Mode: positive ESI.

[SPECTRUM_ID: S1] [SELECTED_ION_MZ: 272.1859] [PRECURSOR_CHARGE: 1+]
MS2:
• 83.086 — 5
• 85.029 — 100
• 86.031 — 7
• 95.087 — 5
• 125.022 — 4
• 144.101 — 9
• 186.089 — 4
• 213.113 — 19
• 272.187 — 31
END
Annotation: Fragments are those of a acylcarnitine. Mass fits CAR 7:1, C14H25NO4, as [M+H]+. It comes off at 179 s.
Fragment ions: 83.086: C6H11+ (C8H15NO4 lost); 85.029: C4H5O2+ (C10H21NO2 lost); 144.101: C7H14NO2+ (C7H12O2 lost); 213.113: C11H17O4+ (C3H9N lost); 272.187: precursor

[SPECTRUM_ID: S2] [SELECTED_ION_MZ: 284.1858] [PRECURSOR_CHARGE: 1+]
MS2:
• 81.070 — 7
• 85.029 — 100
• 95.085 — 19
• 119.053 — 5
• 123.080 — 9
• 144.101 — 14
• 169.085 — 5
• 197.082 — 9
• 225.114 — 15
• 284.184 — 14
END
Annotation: Ion formula C15H26NO4+; adduct and structure open. Likely class: Fatty Acyls. It comes off at 189 s.
Fragment ions: 81.070: C6H9+; 85.029: C4H5O2+ (C11H21NO2 lost); 95.085: C7H11+ (C8H15NO4 lost); 123.080: C8H11O+ (C7H15NO3 lost); 144.101: C7H14NO2+ (C8H12O2 lost); 197.082: C10H13O4+ (C5H13N lost); 284.184: precursor

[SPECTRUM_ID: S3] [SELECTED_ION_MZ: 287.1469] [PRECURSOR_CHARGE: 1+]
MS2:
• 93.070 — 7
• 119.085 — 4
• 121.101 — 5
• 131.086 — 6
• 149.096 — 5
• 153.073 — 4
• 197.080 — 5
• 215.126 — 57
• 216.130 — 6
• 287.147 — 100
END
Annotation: Ion C12H24NaO6+, likely [M+Na]+ of C12H24O6; structure open. Likely class: Carboxylic acids and derivatives. It comes off at 195 s.
Fragment ions: 93.070: C7H9+ (C5H15NaO6 lost); 119.085: C9H11+ (C3H13NaO6 lost); 121.101: C9H13+ (C3H11NaO6 lost); 131.086: C10H11+ (C2H13NaO6 lost); 149.096: C10H13O+ (C2H11NaO5 lost); 215.126: C9H20NaO4+ (C3H4O2 lost); 287.147: precursor
Possible structures for C12H24O6 [M+Na]+ (probability): 3-[2-[2-(2-propoxyethoxy)ethoxy]ethoxy]propanoic acid, CCCOCCOCCOCCOCCC(=O)O, p=0.10; CC(O)COC(C)COC(C)COC(C)C(=O)O (in silico), p=0.03; not listed, p=0.87

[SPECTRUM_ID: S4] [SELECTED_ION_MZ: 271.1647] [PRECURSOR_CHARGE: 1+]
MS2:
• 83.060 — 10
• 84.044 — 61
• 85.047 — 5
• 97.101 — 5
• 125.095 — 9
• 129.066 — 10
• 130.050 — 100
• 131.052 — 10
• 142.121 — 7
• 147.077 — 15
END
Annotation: Ion C13H23N2O4+, likely [M+H]+ of C13H22N2O4; structure open. Likely class: Carboxylic acids and derivatives. It comes off at 204 s.
Fragment ions: 83.060: C4H7N2+ (C9H16O4 lost); 84.044: C4H6NO+ (C9H17NO3 lost); 97.101: C7H13+ (C6H10N2O4 lost); 129.066: C5H9N2O2+ (C8H14O2 lost); 130.050: C5H8NO3+ (C8H15NO lost); 147.077: C5H11N2O3+ (C8H12O lost)

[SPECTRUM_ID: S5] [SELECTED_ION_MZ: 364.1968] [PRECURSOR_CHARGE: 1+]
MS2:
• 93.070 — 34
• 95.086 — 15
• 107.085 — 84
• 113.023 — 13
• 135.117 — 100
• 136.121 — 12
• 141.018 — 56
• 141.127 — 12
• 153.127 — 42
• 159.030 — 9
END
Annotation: Ion C16H30NO8+, likely [M+NH4]+ of C16H26O8; structure open. Likely class: Organooxygen compounds. It comes off at 209 s.
Fragment ions: 93.070: C7H9+; 95.086: C7H11+; 107.085: C8H11+; 113.023: C5H5O3+; 135.117: C10H15+; 141.018: C6H5O4+; 141.127: C9H17O+; 153.127: C10H17O+; 159.030: C6H7O5+

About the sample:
Sample origin: Homo sapiens
Instrument: maXis
Sample metadata: treatment: flash freeze; material: urine
Study: Urine Storage Study 5.16.22
Accession: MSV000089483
